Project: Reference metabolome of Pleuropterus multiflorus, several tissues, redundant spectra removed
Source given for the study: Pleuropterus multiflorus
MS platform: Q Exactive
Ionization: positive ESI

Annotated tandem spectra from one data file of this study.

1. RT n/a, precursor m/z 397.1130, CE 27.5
strong (>30%): 189.0547 [C11H9O3+] 217.0497 [C12H9O4+] 235.0602 [C12H11O5+]
Interpretation: C18H21O10+; most likely C18H20O10 as [M+H]+. No structure assigned.
Chance of each structure for C18H20O10 [M+H]+: Cc1c(CC(=O)O)c(=O)oc2cc(OC3OC(CO)C(O)C(O)C3O)ccc12 (in silico): 0.05; Cc1c(CC(=O)OC2OC(CO)C(O)C(O)C2O)c(=O)oc2cc(O)ccc12 (in silico): 0.05; not listed: 0.90

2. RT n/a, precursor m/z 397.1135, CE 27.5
strong (>30%): 235.0602 [C12H11O5+]
medium (5-30%): 151.0391 [C8H7O3+] 189.0548 [C11H9O3+] 217.0498 [C12H9O4+]
weak (<5%): 190.0625 191.0703 [C11H11O3+]
Interpretation: C18H21O10+; most likely C18H20O10 as [M+H]+. No structure assigned.
Chance of each structure for C18H20O10 [M+H]+: Cc1cc(OC2OC(CO)C(O)C(O)C2O)cc2oc(CC(=O)O)cc(=O)c12 (in silico): 0.09; Cc1cc(O)cc2oc(CC(=O)OC3OC(CO)C(O)C(O)C3O)cc(=O)c12 (in silico): 0.03; not listed: 0.88

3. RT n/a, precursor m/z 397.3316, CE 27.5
strong (>30%): 55.0552 [C4H7+] 67.0551 [C5H7+] 81.0706 [C6H9+] 83.0863 [C6H11+] 95.0861 [C7H11+] 109.1017 [C8H13+] 279.2321 [C18H31O2+]
medium (5-30%): 69.0708 [C5H9+] 79.0550 [C6H7+] 91.0549 [C7H7+] 93.0703 [C7H9+] 97.0652 [C6H9O+] 97.1015 [C7H13+] 105.0702 [C8H9+] 107.0859 [C8H11+] 119.0856 [C9H11+] 121.1017 [C9H13+] 123.1169 [C9H15+] 131.0858 [C10H11+] 133.1014 [C10H13+] 135.1172 [C10H15+] 137.1328 [C10H17+] 147.1170 [C11H15+] 161.1325 [C12H17+] 179.1433 [C12H19O+] 243.2110 261.2221 297.2425 [C18H33O3+]
Interpretation: Ion formula C24H45O4+; adduct and structure open.

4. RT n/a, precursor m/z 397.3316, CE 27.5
strong (>30%): 55.0552 [C4H7+] 67.0551 [C5H7+] 81.0706 [C6H9+] 83.0863 [C6H11+] 95.0861 [C7H11+] 109.1017 [C8H13+] 279.2321 [C18H31O2+]
medium (5-30%): 69.0708 [C5H9+] 79.0550 [C6H7+] 91.0549 [C7H7+] 93.0703 [C7H9+] 97.0652 [C6H9O+] 97.1015 [C7H13+] 105.0702 [C8H9+] 107.0859 [C8H11+] 119.0856 [C9H11+] 121.1017 [C9H13+] 123.1169 [C9H15+] 131.0858 [C10H11+] 133.1014 [C10H13+] 135.1172 [C10H15+] 137.1328 [C10H17+] 147.1170 [C11H15+] 161.1325 [C12H17+] 179.1433 [C12H19O+] 243.2110 261.2221 297.2425 [C18H33O3+]
Interpretation: Ion formula C24H45O4+; adduct and structure open.

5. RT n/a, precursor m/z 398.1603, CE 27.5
strong (>30%): 98.0970 [C6H12N+]
medium (5-30%): 70.0660 [C4H8N+] 166.0867 [C9H12NO2+] 189.0548 [C11H9O3+] 217.0498 [C12H9O4+] 380.1496 [C22H22NO5+ (H2O lost)] 398.1602 [C22H24NO6+ (precursor)]
weak (<5%): 110.0969
Interpretation: Tentative composition C22H24NO6+.
Chance of each structure for C22H23NO6 [M+H]+: COc1ccc2c(C(=O)O)c(-c3ccc(OCCN4CCCC4)cc3O)oc2c1: 0.13; not listed: 0.87
